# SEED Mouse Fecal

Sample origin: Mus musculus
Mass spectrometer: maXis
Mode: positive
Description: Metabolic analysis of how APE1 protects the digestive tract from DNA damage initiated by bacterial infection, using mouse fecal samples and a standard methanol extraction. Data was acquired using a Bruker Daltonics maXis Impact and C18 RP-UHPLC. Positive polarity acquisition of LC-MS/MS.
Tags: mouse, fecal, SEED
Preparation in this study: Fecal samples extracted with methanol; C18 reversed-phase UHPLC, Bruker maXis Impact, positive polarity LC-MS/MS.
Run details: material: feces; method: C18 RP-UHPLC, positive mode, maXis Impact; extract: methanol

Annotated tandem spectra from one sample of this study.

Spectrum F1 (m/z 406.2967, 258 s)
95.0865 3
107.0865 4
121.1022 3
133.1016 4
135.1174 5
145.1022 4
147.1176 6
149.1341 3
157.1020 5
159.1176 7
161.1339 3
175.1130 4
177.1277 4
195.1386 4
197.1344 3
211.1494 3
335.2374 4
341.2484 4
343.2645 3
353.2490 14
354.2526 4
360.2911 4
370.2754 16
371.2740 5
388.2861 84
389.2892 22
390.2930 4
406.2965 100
Composition C24H40NO4+; not identified further. Likely class: Steroids and steroid derivatives.
Annotated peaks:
  m/z 406.2965 C24H40NO4+ precursor
  m/z 388.2861 C24H38NO3+ (loss of H2O)
  m/z 370.2754 C24H36NO2+ (loss of 2 H2O)
  m/z 360.2911 C23H38NO2+ (loss of CH2O2)
  m/z 353.2490 C24H33O2+ (loss of 2 H2O + NH3)
  m/z 341.2484 C23H33O2+ (loss of CH7NO2)
  m/z 335.2374 C24H31O+ (loss of H9NO3)
  m/z 195.1386 C12H19O2+
  m/z 177.1277 C12H17O+
  m/z 175.1130 C12H15O+
  m/z 159.1176 C12H15+
  m/z 157.1020 C12H13+
  m/z 147.1176 C11H15+
  m/z 145.1022 C11H13+
  m/z 135.1174 C10H15+
  m/z 133.1016 C10H13+
  m/z 107.0865 C8H11+
  m/z 95.0865 C7H11+

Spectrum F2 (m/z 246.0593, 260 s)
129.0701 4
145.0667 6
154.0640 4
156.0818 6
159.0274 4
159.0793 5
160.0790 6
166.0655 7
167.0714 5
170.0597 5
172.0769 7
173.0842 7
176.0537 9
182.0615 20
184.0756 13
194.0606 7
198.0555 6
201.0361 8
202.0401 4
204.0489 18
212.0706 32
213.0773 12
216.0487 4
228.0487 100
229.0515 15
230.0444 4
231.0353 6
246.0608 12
Ion C13H12NO2S+, likely [M+H]+ of C13H11NO2S; structure open.
Annotated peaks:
  m/z 246.0608 C13H12NO2S+ precursor
  m/z 228.0487 C13H10NOS+ (loss of H2O)
  m/z 216.0487 C12H10NOS+ (loss of CH2O)
  m/z 212.0706 C13H10NO2+ (loss of H2S)
  m/z 204.0489 C11H10NOS+ (loss of C2H2O)
  m/z 201.0361 C12H9OS+ (loss of CH3NO)
  m/z 198.0555 C12H8NO2+ (loss of CH4S)
  m/z 194.0606 C13H8NO+ (loss of H4OS)
  m/z 184.0756 C12H10NO+ (loss of CH2OS)
  m/z 182.0615 C12H8NO+ (loss of CH4OS)
  m/z 176.0537 C10H10NS+ (loss of C3H2O2)
  m/z 172.0769 C11H10NO+ (loss of C2H2OS)
  m/z 170.0597 C11H8NO+ (loss of C2H4OS)
  m/z 166.0655 C12H8N+ (loss of CH4O2S)
  m/z 156.0818 C11H10N+ (loss of C2H2O2S)

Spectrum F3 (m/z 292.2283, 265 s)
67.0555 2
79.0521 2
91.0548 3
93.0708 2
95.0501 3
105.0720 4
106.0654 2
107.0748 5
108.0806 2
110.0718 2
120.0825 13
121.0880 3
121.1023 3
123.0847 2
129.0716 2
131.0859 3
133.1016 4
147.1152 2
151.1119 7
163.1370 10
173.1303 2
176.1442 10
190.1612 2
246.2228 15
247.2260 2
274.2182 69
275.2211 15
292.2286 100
Ion C18H30NO2+, likely [M+H]+ of C18H29NO2; structure open.
Annotated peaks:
  m/z 292.2286 C18H30NO2+ precursor
  m/z 274.2182 C18H28NO+ (loss of H2O)
  m/z 246.2228 C17H28N+ (loss of CH2O2)
  m/z 176.1442 C12H18N+
  m/z 163.1370 C11H17N+•
  m/z 151.1119 C10H15O+
  m/z 133.1016 C10H13+
  m/z 131.0859 C10H11+
  m/z 95.0501 C6H7O+
  m/z 91.0548 C7H7+

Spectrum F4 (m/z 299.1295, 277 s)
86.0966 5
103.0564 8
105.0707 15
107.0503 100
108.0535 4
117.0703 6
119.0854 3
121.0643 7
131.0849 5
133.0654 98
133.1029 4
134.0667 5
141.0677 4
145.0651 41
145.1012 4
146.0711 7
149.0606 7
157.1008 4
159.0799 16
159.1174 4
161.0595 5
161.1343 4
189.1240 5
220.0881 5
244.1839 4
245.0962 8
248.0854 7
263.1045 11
[M+H]+ of C18H18O4. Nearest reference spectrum Enterolactone, O=C1OCC(Cc2cccc(O)c2)C1Cc1cccc(O)c1; the fit is partial, so an isomer is as likely.
Annotated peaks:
  m/z 245.0962 C18H13O+ (loss of 3 H2O)
  m/z 161.0595 C10H9O2+
  m/z 159.0799 C11H11O+
  m/z 149.0606 C9H9O2+
  m/z 145.0651 C10H9O+
  m/z 133.0654 C9H9O+
  m/z 121.0643 C8H9O+
  m/z 107.0503 C7H7O+
  m/z 105.0707 C8H9+

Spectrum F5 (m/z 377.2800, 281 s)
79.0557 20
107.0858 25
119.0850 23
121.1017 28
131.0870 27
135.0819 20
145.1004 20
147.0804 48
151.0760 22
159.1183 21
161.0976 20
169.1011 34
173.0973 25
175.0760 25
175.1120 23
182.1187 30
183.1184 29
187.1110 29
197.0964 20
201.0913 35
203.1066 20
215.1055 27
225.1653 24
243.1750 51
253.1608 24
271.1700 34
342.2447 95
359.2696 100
Ion C22H37N2O3+, likely [M+H]+ of C22H36N2O3; structure open.
Annotated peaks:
  m/z 359.2696 C22H35N2O2+ (loss of H2O)
  m/z 342.2447 C22H32NO2+ (loss of H2O + NH3)
  m/z 243.1750 C17H23O+
  m/z 203.1066 C13H15O2+
  m/z 201.0913 C13H13O2+
  m/z 197.0964 C14H13O+
  m/z 183.1184 C14H15+
  m/z 182.1187 C10H16NO2+
  m/z 175.1120 C12H15O+
  m/z 175.0760 C11H11O2+
  m/z 173.0973 C12H13O+
  m/z 169.1011 C13H13+
  m/z 161.0976 C11H13O+
  m/z 159.1183 C12H15+
  m/z 151.0760 C9H11O2+
  m/z 147.0804 C10H11O+
  m/z 135.0819 C9H11O+
  m/z 131.0870 C10H11+
  m/z 121.1017 C9H13+
  m/z 119.0850 C9H11+
  m/z 107.0858 C8H11+
  m/z 79.0557 C6H7+

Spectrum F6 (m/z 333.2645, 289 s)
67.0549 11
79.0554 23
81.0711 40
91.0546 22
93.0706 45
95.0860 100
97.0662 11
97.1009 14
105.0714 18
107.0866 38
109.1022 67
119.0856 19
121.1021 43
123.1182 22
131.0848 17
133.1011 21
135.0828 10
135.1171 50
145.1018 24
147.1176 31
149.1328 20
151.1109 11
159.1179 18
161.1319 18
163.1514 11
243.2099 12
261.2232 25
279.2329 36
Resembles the [M+H]+ spectrum of 8-hydroxy-8-(3-octyloxiran-2-yl)octanoic acid (CCCCCCCCC1OC1C(O)CCCCCCC(=O)O, m/z 315.2530); the precursor differs by +H2O. That gives C18H37O5+. Probably water added: a hydrated form, or a less dehydrated ion of the same compound; the site is not known. The link is tentative.
Annotated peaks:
  m/z 279.2329 C18H31O2+ (loss of 3 H2O)
  m/z 261.2232 C18H29O+ (loss of H8O4)
  m/z 243.2099 C18H27+ (loss of H10O5)
  m/z 161.1319 C12H17+
  m/z 159.1179 C12H15+
  m/z 149.1328 C11H17+
  m/z 147.1176 C11H15+
  m/z 135.1171 C10H15+
  m/z 131.0848 C10H11+
  m/z 123.1182 C9H15+
  m/z 121.1021 C9H13+
  m/z 119.0856 C9H11+
  m/z 109.1022 C8H13+
  m/z 107.0866 C8H11+
  m/z 105.0714 C8H9+
  m/z 97.1009 C7H13+
  m/z 97.0662 C6H9O+
  m/z 95.0860 C7H11+
  m/z 93.0706 C7H9+
  m/z 91.0546 C7H7+
  m/z 81.0711 C6H9+
  m/z 79.0554 C6H7+

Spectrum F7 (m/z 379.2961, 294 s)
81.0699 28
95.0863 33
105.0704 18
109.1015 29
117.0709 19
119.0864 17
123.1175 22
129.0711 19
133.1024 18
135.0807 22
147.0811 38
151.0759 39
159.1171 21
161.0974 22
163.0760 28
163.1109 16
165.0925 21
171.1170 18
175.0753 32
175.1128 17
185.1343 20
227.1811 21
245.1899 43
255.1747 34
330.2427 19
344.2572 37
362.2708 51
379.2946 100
Composition C22H39N2O3+; not identified further.
Annotated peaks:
  m/z 379.2946 C22H39N2O3+ precursor
  m/z 362.2708 C22H36NO3+ (loss of NH3)
  m/z 344.2572 C22H34NO2+ (loss of H2O + NH3)
  m/z 330.2427 C21H32NO2+ (loss of CH7NO)
  m/z 245.1899 C17H25O+
  m/z 185.1343 C14H17+
  m/z 175.1128 C12H15O+
  m/z 175.0753 C11H11O2+
  m/z 171.1170 C13H15+
  m/z 165.0925 C10H13O2+
  m/z 163.0760 C10H11O2+
  m/z 161.0974 C11H13O+
  m/z 159.1171 C12H15+
  m/z 151.0759 C9H11O2+
  m/z 147.0811 C10H11O+
  m/z 135.0807 C9H11O+
  m/z 133.1024 C10H13+
  m/z 129.0711 C10H9+
  m/z 123.1175 C9H15+
  m/z 119.0864 C9H11+
  m/z 117.0709 C9H9+
  m/z 109.1015 C8H13+
  m/z 105.0704 C8H9+
  m/z 95.0863 C7H11+
  m/z 81.0699 C6H9+

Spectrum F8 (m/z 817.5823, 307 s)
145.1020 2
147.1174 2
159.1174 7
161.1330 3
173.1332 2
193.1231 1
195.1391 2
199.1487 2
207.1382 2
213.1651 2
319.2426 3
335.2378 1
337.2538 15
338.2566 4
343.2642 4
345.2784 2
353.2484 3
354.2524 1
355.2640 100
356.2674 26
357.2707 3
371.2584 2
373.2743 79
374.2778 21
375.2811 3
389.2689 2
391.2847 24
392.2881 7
Composition C48H81O10+; not identified further.
Chance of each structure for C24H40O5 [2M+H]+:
  30% cholic acid, CC(CCC(=O)O)C1CCC2C3C(O)CC4CC(O)CCC4(C)C3CC(O)C12C
  70% none of these
Annotated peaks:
  m/z 391.2847 C24H39O4+
  m/z 373.2743 C24H37O3+
  m/z 355.2640 C24H35O2+
  m/z 337.2538 C24H33O+
  m/z 159.1174 C12H15+

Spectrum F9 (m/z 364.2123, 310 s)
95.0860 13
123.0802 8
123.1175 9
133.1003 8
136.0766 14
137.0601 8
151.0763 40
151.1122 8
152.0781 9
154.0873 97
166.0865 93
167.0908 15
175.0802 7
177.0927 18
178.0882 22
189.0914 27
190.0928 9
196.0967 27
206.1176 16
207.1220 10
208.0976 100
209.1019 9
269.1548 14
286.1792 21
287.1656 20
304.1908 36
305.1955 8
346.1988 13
Ion C20H30NO5+, likely [M+H]+ of C20H29NO5; structure open.
Annotated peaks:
  m/z 304.1908 C18H26NO3+ (loss of C2H4O2)
  m/z 287.1656 C18H23O3+ (loss of C2H7NO2)
  m/z 269.1548 C18H21O2+ (loss of C2H9NO3)
  m/z 208.0976 C11H14NO3+
  m/z 207.1220 C9H19O5+
  m/z 206.1176 C12H16NO2+
  m/z 196.0967 C10H14NO3+
  m/z 189.0914 C12H13O2+
  m/z 178.0882 C10H12NO2+
  m/z 177.0927 C11H13O2+
  m/z 166.0865 C9H12NO2+
  m/z 154.0873 C8H12NO2+
  m/z 151.1122 C10H15O+
  m/z 151.0763 C9H11O2+
  m/z 137.0601 C8H9O2+
  m/z 136.0766 C8H10NO+
  m/z 123.1175 C9H15+
  m/z 123.0802 C8H11O+
  m/z 95.0860 C7H11+

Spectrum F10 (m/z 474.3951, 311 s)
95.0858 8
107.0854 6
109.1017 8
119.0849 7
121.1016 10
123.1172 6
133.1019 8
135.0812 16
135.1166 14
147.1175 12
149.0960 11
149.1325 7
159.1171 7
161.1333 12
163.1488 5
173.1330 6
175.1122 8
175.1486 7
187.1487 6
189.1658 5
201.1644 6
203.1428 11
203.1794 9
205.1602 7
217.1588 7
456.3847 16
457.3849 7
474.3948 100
Composition C30H52NO3+; not identified further.
Annotated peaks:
  m/z 474.3948 C30H52NO3+ precursor
  m/z 456.3847 C30H50NO2+ (loss of H2O)
  m/z 217.1588 C15H21O+
  m/z 205.1602 C14H21O+
  m/z 203.1794 C15H23+
  m/z 203.1428 C14H19O+
  m/z 201.1644 C15H21+
  m/z 189.1658 C14H21+
  m/z 187.1487 C14H19+
  m/z 175.1486 C13H19+
  m/z 175.1122 C12H15O+
  m/z 173.1330 C13H17+
  m/z 163.1488 C12H19+
  m/z 161.1333 C12H17+
  m/z 159.1171 C12H15+
  m/z 149.1325 C11H17+
  m/z 149.0960 C10H13O+
  m/z 147.1175 C11H15+
  m/z 135.1166 C10H15+
  m/z 135.0812 C9H11O+
  m/z 133.1019 C10H13+
  m/z 123.1172 C9H15+
  m/z 121.1016 C9H13+
  m/z 119.0849 C9H11+
  m/z 109.1017 C8H13+
  m/z 107.0854 C8H11+
  m/z 95.0858 C7H11+

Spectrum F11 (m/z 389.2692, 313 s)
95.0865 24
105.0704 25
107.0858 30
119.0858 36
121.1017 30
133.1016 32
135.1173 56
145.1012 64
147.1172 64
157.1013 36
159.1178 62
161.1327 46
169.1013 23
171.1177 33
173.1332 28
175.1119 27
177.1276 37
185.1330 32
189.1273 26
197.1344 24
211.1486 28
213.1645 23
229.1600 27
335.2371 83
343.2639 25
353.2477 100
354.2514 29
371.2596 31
Composition C24H37O4+; not identified further.
Annotated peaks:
  m/z 371.2596 C24H35O3+ (loss of H2O)
  m/z 353.2477 C24H33O2+ (loss of 2 H2O)
  m/z 343.2639 C23H35O2+ (loss of CH2O2)
  m/z 335.2371 C24H31O+ (loss of 3 H2O)
  m/z 229.1600 C16H21O+
  m/z 213.1645 C16H21+
  m/z 211.1486 C16H19+
  m/z 197.1344 C15H17+
  m/z 189.1273 C13H17O+
  m/z 185.1330 C14H17+
  m/z 177.1276 C12H17O+
  m/z 175.1119 C12H15O+
  m/z 173.1332 C13H17+
  m/z 171.1177 C13H15+
  m/z 169.1013 C13H13+
  m/z 161.1327 C12H17+
  m/z 159.1178 C12H15+
  m/z 157.1013 C12H13+
  m/z 147.1172 C11H15+
  m/z 145.1012 C11H13+
  m/z 135.1173 C10H15+
  m/z 133.1016 C10H13+
  m/z 121.1017 C9H13+
  m/z 119.0858 C9H11+
  m/z 107.0858 C8H11+
  m/z 105.0704 C8H9+
  m/z 95.0865 C7H11+

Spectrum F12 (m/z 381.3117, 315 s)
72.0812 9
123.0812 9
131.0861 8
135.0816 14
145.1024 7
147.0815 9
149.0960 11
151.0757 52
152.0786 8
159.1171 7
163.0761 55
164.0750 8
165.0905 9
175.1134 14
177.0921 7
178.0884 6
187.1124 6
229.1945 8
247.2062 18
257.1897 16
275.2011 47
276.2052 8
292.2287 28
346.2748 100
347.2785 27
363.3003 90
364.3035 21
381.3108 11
Tentative composition C22H41N2O3+.
Annotated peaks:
  m/z 381.3108 C22H41N2O3+ precursor
  m/z 363.3003 C22H39N2O2+ (loss of H2O)
  m/z 346.2748 C22H36NO2+ (loss of H2O + NH3)
  m/z 292.2287 C18H30NO2+ (loss of C4H11NO)
  m/z 247.2062 C17H27O+
  m/z 187.1124 C13H15O+
  m/z 177.0921 C11H13O2+
  m/z 175.1134 C12H15O+
  m/z 165.0905 C10H13O2+
  m/z 163.0761 C10H11O2+
  m/z 159.1171 C12H15+
  m/z 151.0757 C9H11O2+
  m/z 149.0960 C10H13O+
  m/z 147.0815 C10H11O+
  m/z 145.1024 C11H13+
  m/z 135.0816 C9H11O+
  m/z 131.0861 C10H11+
  m/z 123.0812 C8H11O+
  m/z 72.0812 C4H10N+

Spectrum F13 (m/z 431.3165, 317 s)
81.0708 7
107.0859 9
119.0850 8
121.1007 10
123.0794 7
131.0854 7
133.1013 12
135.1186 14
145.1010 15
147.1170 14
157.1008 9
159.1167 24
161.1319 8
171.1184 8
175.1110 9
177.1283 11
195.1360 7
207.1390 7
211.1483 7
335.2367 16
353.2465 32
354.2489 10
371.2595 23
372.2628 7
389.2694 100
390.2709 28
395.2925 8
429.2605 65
Composition C27H43O4+; not identified further. This ion alone may not settle the call.
Annotated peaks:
  m/z 389.2694 C24H37O4+ (loss of C3H6)
  m/z 371.2595 C24H35O3+ (loss of C3H8O)
  m/z 353.2465 C24H33O2+ (loss of C3H10O2)
  m/z 335.2367 C24H31O+ (loss of C3H12O3)
  m/z 211.1483 C16H19+
  m/z 207.1390 C13H19O2+
  m/z 177.1283 C12H17O+
  m/z 171.1184 C13H15+
  m/z 161.1319 C12H17+
  m/z 159.1167 C12H15+
  m/z 157.1008 C12H13+
  m/z 147.1170 C11H15+
  m/z 145.1010 C11H13+
  m/z 133.1013 C10H13+
  m/z 131.0854 C10H11+
  m/z 121.1007 C9H13+
  m/z 119.0850 C9H11+
  m/z 107.0859 C8H11+
  m/z 81.0708 C6H9+

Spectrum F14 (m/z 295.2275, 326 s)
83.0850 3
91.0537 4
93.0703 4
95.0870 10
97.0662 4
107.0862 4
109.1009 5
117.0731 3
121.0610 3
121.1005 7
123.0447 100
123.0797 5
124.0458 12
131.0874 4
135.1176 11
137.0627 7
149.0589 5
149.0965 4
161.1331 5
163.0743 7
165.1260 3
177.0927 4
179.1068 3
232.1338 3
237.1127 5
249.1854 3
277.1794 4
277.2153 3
Composition C18H31O3+; not identified further.
Annotated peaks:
  m/z 161.1331 C12H17+
  m/z 149.0965 C10H13O+
  m/z 135.1176 C10H15+
  m/z 123.0447 C7H7O2+
  m/z 121.1005 C9H13+
  m/z 109.1009 C8H13+
  m/z 107.0862 C8H11+
  m/z 95.0870 C7H11+
  m/z 91.0537 C7H7+

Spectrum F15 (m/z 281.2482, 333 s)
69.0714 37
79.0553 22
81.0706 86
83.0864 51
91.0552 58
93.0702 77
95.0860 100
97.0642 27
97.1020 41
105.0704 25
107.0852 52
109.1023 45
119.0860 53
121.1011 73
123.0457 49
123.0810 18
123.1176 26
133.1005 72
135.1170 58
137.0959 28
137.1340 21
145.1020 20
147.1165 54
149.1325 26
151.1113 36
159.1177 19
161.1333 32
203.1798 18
Composition C18H33O2+; not identified further.
Annotated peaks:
  m/z 203.1798 C15H23+ (loss of C3H10O2)
  m/z 151.1113 C10H15O+
  m/z 149.1325 C11H17+
  m/z 147.1165 C11H15+
  m/z 145.1020 C11H13+
  m/z 137.1340 C10H17+
  m/z 137.0959 C9H13O+
  m/z 135.1170 C10H15+
  m/z 133.1005 C10H13+
  m/z 123.1176 C9H15+
  m/z 123.0810 C8H11O+
  m/z 121.1011 C9H13+
  m/z 119.0860 C9H11+
  m/z 109.1023 C8H13+
  m/z 107.0852 C8H11+
  m/z 105.0704 C8H9+
  m/z 97.1020 C7H13+
  m/z 97.0642 C6H9O+
  m/z 95.0860 C7H11+
  m/z 93.0702 C7H9+
  m/z 91.0552 C7H7+
  m/z 83.0864 C6H11+
  m/z 81.0706 C6H9+
  m/z 79.0553 C6H7+

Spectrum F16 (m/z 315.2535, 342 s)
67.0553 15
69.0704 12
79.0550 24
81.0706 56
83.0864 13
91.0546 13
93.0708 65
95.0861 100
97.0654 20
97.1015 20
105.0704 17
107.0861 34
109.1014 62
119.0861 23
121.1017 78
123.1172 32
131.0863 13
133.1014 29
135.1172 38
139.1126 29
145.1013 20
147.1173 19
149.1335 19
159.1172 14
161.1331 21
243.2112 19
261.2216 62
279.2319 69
Ion C18H35O4+, likely [M+H]+ of C18H34O4; structure open.
Chance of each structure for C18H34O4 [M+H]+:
  10% 18-hydroxy-(9,10)-epoxy-octadecanoate, O=C(O)CCCCCCCC1OC1CCCCCCCCO
  90% none of these
Annotated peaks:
  m/z 279.2319 C18H31O2+ (loss of 2 H2O)
  m/z 261.2216 C18H29O+ (loss of 3 H2O)
  m/z 243.2112 C18H27+ (loss of H8O4)
  m/z 161.1331 C12H17+
  m/z 159.1172 C12H15+
  m/z 149.1335 C11H17+
  m/z 147.1173 C11H15+
  m/z 145.1013 C11H13+
  m/z 139.1126 C9H15O+
  m/z 135.1172 C10H15+
  m/z 133.1014 C10H13+
  m/z 131.0863 C10H11+
  m/z 123.1172 C9H15+
  m/z 121.1017 C9H13+
  m/z 119.0861 C9H11+
  m/z 109.1014 C8H13+
  m/z 107.0861 C8H11+
  m/z 105.0704 C8H9+
  m/z 97.1015 C7H13+
  m/z 97.0654 C6H9O+
  m/z 95.0861 C7H11+
  m/z 93.0708 C7H9+
  m/z 91.0546 C7H7+
  m/z 83.0864 C6H11+
  m/z 81.0706 C6H9+
  m/z 79.0550 C6H7+
  m/z 69.0704 C5H9+
  m/z 67.0553 C5H7+

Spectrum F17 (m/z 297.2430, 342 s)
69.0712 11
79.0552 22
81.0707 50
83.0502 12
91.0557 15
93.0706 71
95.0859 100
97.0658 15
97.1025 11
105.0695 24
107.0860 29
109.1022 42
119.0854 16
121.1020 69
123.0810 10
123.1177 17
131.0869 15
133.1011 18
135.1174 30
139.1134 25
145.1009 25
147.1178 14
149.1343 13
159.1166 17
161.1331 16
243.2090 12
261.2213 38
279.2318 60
Composition C18H33O3+; not identified further.
Annotated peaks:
  m/z 279.2318 C18H31O2+ (loss of H2O)
  m/z 261.2213 C18H29O+ (loss of 2 H2O)
  m/z 161.1331 C12H17+
  m/z 159.1166 C12H15+
  m/z 147.1178 C11H15+
  m/z 145.1009 C11H13+
  m/z 139.1134 C9H15O+
  m/z 135.1174 C10H15+
  m/z 133.1011 C10H13+
  m/z 131.0869 C10H11+
  m/z 123.1177 C9H15+
  m/z 123.0810 C8H11O+
  m/z 121.1020 C9H13+
  m/z 119.0854 C9H11+
  m/z 109.1022 C8H13+
  m/z 107.0860 C8H11+
  m/z 105.0695 C8H9+
  m/z 97.1025 C7H13+
  m/z 97.0658 C6H9O+
  m/z 95.0859 C7H11+
  m/z 93.0706 C7H9+
  m/z 91.0557 C7H7+
  m/z 83.0502 C5H7O+
  m/z 81.0707 C6H9+
  m/z 79.0552 C6H7+
  m/z 69.0712 C5H9+

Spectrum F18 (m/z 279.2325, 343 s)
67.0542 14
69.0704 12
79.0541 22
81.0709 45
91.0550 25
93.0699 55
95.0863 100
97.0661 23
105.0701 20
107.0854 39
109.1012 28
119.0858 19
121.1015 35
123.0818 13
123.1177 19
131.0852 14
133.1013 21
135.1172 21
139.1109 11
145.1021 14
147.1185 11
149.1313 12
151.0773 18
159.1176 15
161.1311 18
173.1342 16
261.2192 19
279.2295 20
Composition C18H31O2+; not identified further.
Annotated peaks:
  m/z 147.1185 C11H15+
  m/z 145.1021 C11H13+
  m/z 135.1172 C10H15+
  m/z 133.1013 C10H13+
  m/z 131.0852 C10H11+
  m/z 123.1177 C9H15+
  m/z 123.0818 C8H11O+
  m/z 121.1015 C9H13+
  m/z 119.0858 C9H11+
  m/z 109.1012 C8H13+
  m/z 107.0854 C8H11+
  m/z 105.0701 C8H9+
  m/z 97.0661 C6H9O+
  m/z 95.0863 C7H11+
  m/z 93.0699 C7H9+
  m/z 91.0550 C7H7+
  m/z 81.0709 C6H9+
  m/z 79.0541 C6H7+
  m/z 69.0704 C5H9+
  m/z 67.0542 C5H7+

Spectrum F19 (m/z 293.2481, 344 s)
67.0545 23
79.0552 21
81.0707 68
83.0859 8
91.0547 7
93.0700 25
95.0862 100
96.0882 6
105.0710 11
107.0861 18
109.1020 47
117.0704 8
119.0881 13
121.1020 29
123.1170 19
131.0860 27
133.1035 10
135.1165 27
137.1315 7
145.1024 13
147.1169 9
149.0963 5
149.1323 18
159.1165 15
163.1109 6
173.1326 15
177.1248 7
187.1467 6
Ion C19H33O2+, likely [M+H]+ of C19H32O2; structure open.
Annotated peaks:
  m/z 159.1165 C12H15+
  m/z 149.1323 C11H17+
  m/z 149.0963 C10H13O+
  m/z 147.1169 C11H15+
  m/z 145.1024 C11H13+
  m/z 135.1165 C10H15+
  m/z 131.0860 C10H11+
  m/z 123.1170 C9H15+
  m/z 121.1020 C9H13+
  m/z 117.0704 C9H9+
  m/z 109.1020 C8H13+
  m/z 107.0861 C8H11+
  m/z 105.0710 C8H9+
  m/z 95.0862 C7H11+
  m/z 93.0700 C7H9+
  m/z 91.0547 C7H7+
  m/z 83.0859 C6H11+
  m/z 81.0707 C6H9+
  m/z 79.0552 C6H7+
  m/z 67.0545 C5H7+

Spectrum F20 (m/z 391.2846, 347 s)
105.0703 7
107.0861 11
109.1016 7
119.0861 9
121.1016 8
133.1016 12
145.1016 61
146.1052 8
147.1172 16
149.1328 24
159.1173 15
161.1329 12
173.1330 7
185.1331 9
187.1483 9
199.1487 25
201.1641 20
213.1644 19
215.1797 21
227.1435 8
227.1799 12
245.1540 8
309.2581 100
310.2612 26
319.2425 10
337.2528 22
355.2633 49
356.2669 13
[M+H]+, C24H38O4, CC(CCC(=O)O)C1CCC2C3CCC4CC(O)CCC4(C)C3CC(=O)C12C, 12-Ketolithocholic acid [level 2].
Annotated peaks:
  m/z 355.2633 C24H35O2+ (loss of 2 H2O)
  m/z 337.2528 C24H33O+ (loss of 3 H2O)
  m/z 319.2425 C24H31+ (loss of H8O4)
  m/z 309.2581 C23H33+ (loss of CH6O4)
  m/z 245.1540 C16H21O2+
  m/z 227.1799 C17H23+
  m/z 215.1797 C16H23+
  m/z 213.1644 C16H21+
  m/z 201.1641 C15H21+
  m/z 199.1487 C15H19+
  m/z 187.1483 C14H19+
  m/z 185.1331 C14H17+
  m/z 173.1330 C13H17+
  m/z 161.1329 C12H17+
  m/z 159.1173 C12H15+
  m/z 149.1328 C11H17+
  m/z 147.1172 C11H15+
  m/z 145.1016 C11H13+
  m/z 133.1016 C10H13+
  m/z 121.1016 C9H13+
  m/z 119.0861 C9H11+
  m/z 109.1016 C8H13+
  m/z 107.0861 C8H11+
  m/z 105.0703 C8H9+

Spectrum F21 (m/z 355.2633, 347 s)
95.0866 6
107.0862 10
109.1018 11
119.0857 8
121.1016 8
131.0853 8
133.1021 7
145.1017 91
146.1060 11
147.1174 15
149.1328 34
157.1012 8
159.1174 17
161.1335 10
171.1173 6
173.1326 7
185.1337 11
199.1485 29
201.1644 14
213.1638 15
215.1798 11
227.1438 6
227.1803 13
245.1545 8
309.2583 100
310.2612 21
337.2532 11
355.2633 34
Composition C24H35O2+; not identified further. Possibly formed in the source.
Annotated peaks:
  m/z 355.2633 C24H35O2+ precursor
  m/z 337.2532 C24H33O+ (loss of H2O)
  m/z 309.2583 C23H33+ (loss of CH2O2)
  m/z 245.1545 C16H21O2+
  m/z 227.1803 C17H23+
  m/z 227.1438 C16H19O+
  m/z 215.1798 C16H23+
  m/z 213.1638 C16H21+
  m/z 201.1644 C15H21+
  m/z 199.1485 C15H19+
  m/z 185.1337 C14H17+
  m/z 173.1326 C13H17+
  m/z 171.1173 C13H15+
  m/z 161.1335 C12H17+
  m/z 159.1174 C12H15+
  m/z 157.1012 C12H13+
  m/z 149.1328 C11H17+
  m/z 147.1174 C11H15+
  m/z 145.1017 C11H13+
  m/z 133.1021 C10H13+
  m/z 131.0853 C10H11+
  m/z 121.1016 C9H13+
  m/z 119.0857 C9H11+
  m/z 109.1018 C8H13+
  m/z 107.0862 C8H11+
  m/z 95.0866 C7H11+

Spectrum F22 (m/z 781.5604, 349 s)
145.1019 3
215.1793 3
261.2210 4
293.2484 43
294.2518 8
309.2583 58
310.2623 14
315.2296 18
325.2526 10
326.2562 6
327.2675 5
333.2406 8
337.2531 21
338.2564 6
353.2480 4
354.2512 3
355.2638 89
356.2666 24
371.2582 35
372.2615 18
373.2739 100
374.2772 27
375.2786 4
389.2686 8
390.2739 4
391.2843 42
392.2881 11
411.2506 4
Composition C48H77O8+; not identified further. Likely class: Steroids and steroid derivatives.
Annotated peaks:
  m/z 391.2843 C24H39O4+
  m/z 389.2686 C24H37O4+
  m/z 373.2739 C24H37O3+
  m/z 371.2582 C24H35O3+
  m/z 355.2638 C24H35O2+
  m/z 353.2480 C24H33O2+
  m/z 337.2531 C24H33O+
  m/z 327.2675 C23H35O+
  m/z 325.2526 C23H33O+
  m/z 309.2583 C23H33+
  m/z 293.2484 C19H33O2+
  m/z 261.2210 C18H29O+
